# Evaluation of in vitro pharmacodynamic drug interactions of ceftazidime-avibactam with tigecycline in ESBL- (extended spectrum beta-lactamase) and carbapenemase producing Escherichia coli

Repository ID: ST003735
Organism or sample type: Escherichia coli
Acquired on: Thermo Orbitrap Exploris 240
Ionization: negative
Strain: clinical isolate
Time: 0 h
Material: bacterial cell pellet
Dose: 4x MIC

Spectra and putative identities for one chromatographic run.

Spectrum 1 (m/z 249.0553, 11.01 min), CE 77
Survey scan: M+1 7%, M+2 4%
* (84.0460,13%)
* (86.0251,14%) C3H4NO2-
* (94.1278,9%)
* (127.0879,14%) C6H11N2O-
* (128.0354,100%) C5H6NO3- (*C(=O)CCC(N)C(=O)O)
* (153.0679,9%) C7H9N2O2- loss of CH4O3S
* (171.0771,47%) C7H11N2O3- loss of CH2O2S
What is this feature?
Level 2: gamma-Glutamylcysteine | C8H14N2O5S | [M-H]- | NC(CCC(=O)NC(CS)C(=O)O)C(=O)O. Class: Organic acids and derivatives > Carboxylic acids and derivatives.

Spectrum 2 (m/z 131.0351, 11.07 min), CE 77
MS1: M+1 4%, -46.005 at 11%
* (48.9885,5%)
* (61.9885,8%)
* (65.0805,5%)
* (67.8849,5%)
* (85.0844,6%)
* (87.0452,100%) C4H7O2- loss of CO2
* (113.0245,8%) C5H5O3- loss of H2O
* (131.0347,31%) C5H7O4- precursor
Annotation?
Ion formula C5H7O4-; adduct and structure open. Class: Fatty Acyls.

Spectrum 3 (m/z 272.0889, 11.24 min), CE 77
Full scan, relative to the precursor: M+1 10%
* (58.0299,24%) C2H4NO-
* (74.0249,20%) C2H4NO2-
* (99.0565,44%) C4H7N2O-
* (128.0354,54%) C5H6NO3-
* (143.0464,100%) C5H7N2O3-
* (194.8205,6%)
* (250.8003,7%)
Which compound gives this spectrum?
Ion formula C10H14N3O6-; adduct and structure open. Class: Carboxylic acids and derivatives.

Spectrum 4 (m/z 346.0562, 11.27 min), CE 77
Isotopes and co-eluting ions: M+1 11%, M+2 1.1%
* (78.9592,100%) O3P-
* (96.9697,23%) H2O4P-
* (134.0474,10%) C5H4N5-
* (150.9804,3%) C3H4O5P-
* (211.0014,3%) C5H8O7P-
* (346.0566,11%) C10H13N5O7P- precursor
Identity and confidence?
adenosine 5'-monophosphate, C10H14N5O7P, [M-H]-, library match (level 2). SMILES Nc1ncnc2c1ncn2C1OC(COP(=O)(O)O)C(O)C1O The isomer 3'-AMP (Nc1ncnc2c1ncn2C1OC(CO)C(OP(=O)(O)O)C1O) fits about as well. Class: Purine nucleotides.

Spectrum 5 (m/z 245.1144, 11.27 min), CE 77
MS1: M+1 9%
* (50.9874,3%)
* (53.0831,3%)
* (59.0142,4%) C2H3O2- acetate or sugar cross-ring ion
* (102.0563,17%) C4H8NO2-
* (111.9072,3%)
* (115.0878,36%) C5H11N2O- (*NC(=O)C(N)C(C)C)
* (116.0718,100%) C5H10NO2-
* (128.0355,49%) C5H6NO3-
* (146.0460,4%) C5H8NO4- (*NC(CCC(=O)O)C(=O)O)
* (157.1350,44%) C8H17N2O- loss of C2O4
* (183.1132,18%) C9H15N2O2- loss of CH2O3
* (201.1247,65%) C9H17N2O3- loss of CO2
* (227.1044,29%) C10H15N2O4- loss of H2O
* (245.1144,55%) C10H17N2O5- precursor
Annotation?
[M-H]-, C10H18N2O5, CC(C)C(N)C(=O)NC(CCC(=O)O)C(=O)O, Val-Glu [level 2]

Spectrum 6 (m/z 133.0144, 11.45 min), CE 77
* (43.0192,15%) C2H3O- loss of C2H2O4
* (52.9558,10%)
* (55.0325,10%)
* (71.0140,58%) C3H3O2- loss of CH2O3
* (72.9937,13%) C2HO3- loss of C2H4O2
* (115.0037,100%) C4H3O4- loss of H2O
* (133.0147,25%) C4H5O5- precursor
Identity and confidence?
Ion formula C4H5O5-; adduct and structure open.

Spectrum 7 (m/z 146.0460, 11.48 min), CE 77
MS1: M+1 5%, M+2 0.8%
* (102.0562,100%) C4H8NO2- loss of CO2
* (128.0355,50%) C5H6NO3- loss of H2O
* (146.0461,45%) C5H8NO4- precursor
What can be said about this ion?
Ion formula C5H8NO4-; adduct and structure open. Class: Carboxylic acids and derivatives. May be an in-source fragment.

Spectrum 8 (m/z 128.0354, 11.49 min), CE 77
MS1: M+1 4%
* (52.0193,1%) C3H2N- loss of C2H4O3
* (82.0300,1%) C4H4NO- loss of CH2O2
* (84.0456,1%) C4H6NO- loss of CO2
* (128.0355,100%) C5H6NO3- precursor
What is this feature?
Ion formula C5H6NO3-; adduct and structure open. Class: Carboxylic acids and derivatives.

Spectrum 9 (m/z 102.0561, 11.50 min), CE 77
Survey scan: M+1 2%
* (44.9984,1%) CHO2- loss of C3H7N
* (54.0351,1%) C3H4N- loss of CH4O2
* (84.0457,1%) C4H6NO- loss of H2O
* (102.0562,100%) C4H8NO2- precursor
What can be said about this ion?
Ion formula C4H8NO2-; adduct and structure open. May be an in-source fragment.

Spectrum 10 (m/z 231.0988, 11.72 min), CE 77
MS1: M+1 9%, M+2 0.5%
* (71.0139,11%) C3H3O2-
* (88.0406,19%) C3H6NO2-
* (115.0039,27%) C4H3O4-
* (115.0879,100%) C5H11N2O-
* (116.0721,26%) C5H10NO2-
* (143.1198,7%) C7H15N2O- loss of C2O4
* (159.0864,2%)
* (169.0990,3%)
* (187.1089,46%) C8H15N2O3- loss of CO2
* (213.0888,5%) C9H13N2O4- loss of H2O
* (231.0990,33%) C9H15N2O5- precursor
Best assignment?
Ion formula C9H15N2O5-; adduct and structure open. Class: Carboxylic acids and derivatives.

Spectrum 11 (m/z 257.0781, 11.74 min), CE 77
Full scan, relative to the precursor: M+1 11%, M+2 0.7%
* (82.0299,18%) C4H4NO-
* (84.0456,8%) C4H6NO-
* (102.0563,3%)
* (109.0409,5%) C5H5N2O-
* (109.0772,6%) C6H9N2-
* (110.0253,3%)
* (113.0721,7%) C5H9N2O-
* (127.0515,18%) C5H7N2O2-
* (128.0355,100%) C5H6NO3-
* (146.0459,3%)
* (169.0984,18%) C8H13N2O2- loss of C2O4
* (195.0778,9%) C9H11N2O3- loss of CH2O3
* (213.0880,14%) C9H13N2O4- loss of CO2
* (239.0676,30%) C10H11N2O5- loss of H2O
* (257.0780,12%) C10H13N2O6- precursor
Annotation?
Ion formula C10H13N2O6-; adduct and structure open. Class: Carboxylic acids and derivatives.

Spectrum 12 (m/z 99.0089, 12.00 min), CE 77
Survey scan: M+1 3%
* (55.0190,90%) C3H3O- loss of CO2
* (74.9672,2%)
* (82.9542,2%)
* (99.0089,100%) C4H3O3- precursor
Best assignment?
Likely formula C4H4O3 ([M-H]-, ion C4H3O3-).
Ranked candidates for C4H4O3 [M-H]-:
Succinic anhydride, O=C1CCC(=O)O1 (0.34)
O=C(O)C1C2OC21 (in silico) (0.03)
other (0.63)

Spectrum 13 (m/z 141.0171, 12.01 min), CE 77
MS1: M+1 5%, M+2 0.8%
* (59.0139,100%) C2H3O2- loss of C2H3NaO2
Which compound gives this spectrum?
Ion formula C4H6NaO4-; adduct and structure open. Another ion of the same compound would help confirm this.

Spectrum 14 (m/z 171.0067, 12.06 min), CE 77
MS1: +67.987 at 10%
* (78.9591,100%) O3P- loss of C3H8O3
* (100.9925,11%)
* (129.9521,12%)
* (138.9918,11%)
Which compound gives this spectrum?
Likely formula C3H9O6P ([M-H]-, ion C3H8O6P-).
Ranked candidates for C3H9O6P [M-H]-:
Glycerol 3-phosphate, O=P(O)(O)OCC(O)CO (0.36)
Glycerol 2-phosphate, O=P(O)(O)OC(CO)CO (0.09)
other (0.55)

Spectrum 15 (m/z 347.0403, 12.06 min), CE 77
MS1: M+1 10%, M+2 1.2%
* (53.0384,2%)
* (65.0146,4%)
* (78.9592,100%) O3P- metaphosphate
* (92.0257,2%) C4H2N3-
* (96.9697,29%) H2O4P- dihydrogen phosphate
* (135.0314,15%) C5H3N4O- (*n1cnc2c(=O)[nH]cnc21)
* (150.9805,3%) C3H4O5P-
* (211.0021,2%)
* (347.0408,10%) C10H12N4O8P- precursor
Which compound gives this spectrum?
Level 2: Inosine-5'-monophosphate | C10H13N4O8P | [M-H]- | O=c1[nH]cnc2c1ncn2C1OC(COP(=O)(O)O)C(O)C1O. Class: Purine nucleotides.

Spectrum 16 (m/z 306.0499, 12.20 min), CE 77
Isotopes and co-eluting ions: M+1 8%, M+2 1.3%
* (67.0304,2%) C3H3N2-
* (78.9591,100%) O3P- metaphosphate
* (96.9697,26%) H2O4P- dihydrogen phosphate
* (110.0361,11%) C4H4N3O- (*n1ccc(N)nc1=O)
* (143.0461,2%)
* (176.9961,4%) C5H6O5P-
* (195.0062,13%) C5H8O6P- (*C1CC(O)C(COP(=O)(O)O)O1)
* (306.0498,5%) C9H13N3O7P- precursor
What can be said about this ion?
[M-H]- of 2'-deoxycytidine 5'-monophosphate (C9H14N3O7P); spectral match. Nc1ccn(C2CC(O)C(COP(=O)(O)O)O2)c(=O)n1

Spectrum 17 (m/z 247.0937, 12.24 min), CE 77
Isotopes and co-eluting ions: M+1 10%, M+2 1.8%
* (74.0249,76%) C2H4NO2-
* (102.0565,99%) C4H8NO2-
* (115.0885,54%) C5H11N2O-
* (118.0507,80%) C4H8NO3-
* (128.0356,95%) C5H6NO3-
* (159.0778,100%) C6H11N2O3- loss of C3H4O3
* (247.0928,68%) C9H15N2O6- precursor
Best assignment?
Ion formula C9H15N2O6-; adduct and structure open. Class: Carboxylic acids and derivatives.

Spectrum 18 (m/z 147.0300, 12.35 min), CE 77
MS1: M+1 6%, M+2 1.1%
* (57.0346,32%) C3H5O- loss of C2H2O4
* (61.9884,29%)
* (85.0296,30%) C4H5O2- loss of CH2O3
* (101.0245,22%) C4H5O3- loss of CH2O2
* (103.0402,24%) C4H7O3- loss of CO2
* (129.0195,100%) C5H5O4- loss of H2O
* (147.0301,27%) C5H7O5- precursor
Best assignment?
[M-H]- of 2-Hydroxyglutaric acid (C5H8O5); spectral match. O=C(O)CCC(O)C(=O)O

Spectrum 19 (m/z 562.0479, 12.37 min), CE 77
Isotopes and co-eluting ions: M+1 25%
* (78.9591,100%) O3P-
* (96.9700,15%) H2O4P-
* (117.0403,6%)
* (293.3542,6%)
* (323.0286,35%) C9H12N2O9P-
* (384.9852,9%) C9H11N2O11P2-
Best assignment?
Likely formula C15H23N3O16P2 ([M-H]-, ion C15H22N3O16P2-). Class: Pyrimidine nucleotides.
Ranked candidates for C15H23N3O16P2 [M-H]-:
UDP-4-deoxy-4-formamido-arabinopyranose, O=CNC1COC(OP(=O)(O)OP(=O)(O)OCC2OC(n3ccc(=O)[nH]c3=O)C(O)C2O)C(O)C1O (0.15)
other (0.85)

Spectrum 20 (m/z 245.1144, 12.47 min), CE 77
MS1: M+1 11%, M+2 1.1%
* (72.0459,5%) C3H6NO-
* (74.8979,4%)
* (84.0972,5%)
* (98.0252,20%) C4H4NO2-
* (145.0983,100%) C6H13N2O2-
* (155.1189,10%) C8H15N2O- loss of C2H2O4
* (183.1138,41%) C9H15N2O2- loss of CH2O3
* (227.1047,12%) C10H15N2O4- loss of H2O
What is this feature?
Likely formula C10H18N2O5 ([M-H]-, ion C10H17N2O5-). Class: Carboxylic acids and derivatives.
Ranked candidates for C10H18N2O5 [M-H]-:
6-amino-2-(3-carboxypropanoylamino)hexanoic acid, NCCCCC(NC(=O)CCC(=O)O)C(=O)O (0.35)
other (0.65)

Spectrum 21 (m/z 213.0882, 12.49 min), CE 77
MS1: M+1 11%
* (48.0011,10%) C4-•
* (75.0494,12%)
* (94.9119,10%)
* (98.0249,100%) C4H4NO2-
* (123.1035,11%)
* (141.1040,24%) C7H13N2O- loss of C2O3
* (151.0883,67%) C8H11N2O- loss of CH2O3
* (167.1293,10%)
* (169.0991,24%) C8H13N2O2- loss of CO2
What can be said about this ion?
Likely formula C9H14N2O4 ([M-H]-, ion C9H13N2O4-). Class: Carboxylic acids and derivatives.
Ranked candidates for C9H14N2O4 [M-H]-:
5-amino-2-(2,5-dioxopyrrolidin-1-yl)pentanoic acid, NCCCC(C(=O)O)N1C(=O)CCC1=O (0.29)
4-oxo-4-[(2-oxopiperidin-3-yl)amino]butanoic acid, O=C(O)CCC(=O)NC1CCCNC1=O (0.16)
5-amino-2-[[(E)-4-oxobut-2-enoyl]amino]pentanoic acid, NCCCC(NC(=O)C=CC=O)C(=O)O (0.05)
other (0.50)

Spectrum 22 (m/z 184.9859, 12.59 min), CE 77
* (45.0314,19%)
* (57.8881,16%)
* (78.9545,16%)
* (78.9591,100%) O3P-
* (80.9653,27%)
* (96.9697,89%) H2O4P- loss of C3H4O3
Which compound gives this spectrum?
Likely formula C3H7O7P ([M-H]-, ion C3H6O7P-).
Ranked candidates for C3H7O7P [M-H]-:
3-phosphoglyceric acid, O=C(O)C(O)COP(=O)(O)O (0.11)
2-phosphoglyceric acid, O=C(O)C(CO)OP(=O)(O)O (0.11)
other (0.78)

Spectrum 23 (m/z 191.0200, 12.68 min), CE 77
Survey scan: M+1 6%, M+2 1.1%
* (53.0599,3%)
* (57.0348,9%) C3H5O-
* (60.0721,3%)
* (77.9633,4%)
* (85.0296,32%) C4H5O2-
* (87.0089,55%) C3H3O3-
* (111.0090,100%) C5H3O3- loss of CH4O4
* (128.9559,3%)
* (129.0201,7%) C5H5O4- loss of CH2O3
* (191.0200,10%) C6H7O7- precursor
What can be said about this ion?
Citric acid, C6H8O7, [M-H]-, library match (level 2). SMILES O=C(O)CC(O)(CC(=O)O)C(=O)O

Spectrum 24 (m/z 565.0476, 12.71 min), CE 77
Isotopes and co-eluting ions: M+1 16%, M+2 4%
* (62.9642,2%)
* (78.9591,100%) O3P-
* (96.9697,21%) H2O4P-
* (111.0203,4%) C4H3N2O2-
* (138.9804,2%) C2H4O5P-
* (150.9804,2%) C3H4O5P-
* (158.9256,10%)
* (211.0017,5%) C5H8O7P-
* (241.0121,9%) C6H10O8P-
* (272.9572,6%) C5H7O9P2-
* (280.0231,3%) C8H11NO8P-
* (320.9788,3%) C6H11O11P2-
* (323.0287,40%) C9H12N2O9P-
* (384.9849,7%) C9H11N2O11P2-
What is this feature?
[M-H]-, C15H24N2O17P2, C(O)C1OC(OP(=O)(O)OP(=O)(O)OCC2OC(n3ccc(=O)[nH]c3=O)C(O)C2O)C(O)C(O)C1O, Uridine diphosphate glucose [level 2] Isomers are not excluded. Belongs to Nucleosides, nucleotides, and analogues > Pyrimidine nucleotides.

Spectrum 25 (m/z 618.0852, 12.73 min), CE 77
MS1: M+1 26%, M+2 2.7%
* (78.9591,100%) O3P-
* (96.9698,14%) H2O4P-
* (120.9697,7%) C2H2O4P-
* (134.0480,4%)
* (158.9252,4%)
* (213.0993,3%)
* (271.0225,46%)
* (272.9558,3%)
* (346.0548,21%)
* (404.3985,2%)
* (408.0155,5%) C15H12N3O7P2-
Which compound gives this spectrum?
Ion formula C17H26N5O16P2-; adduct and structure open. Class: Purine nucleotides.
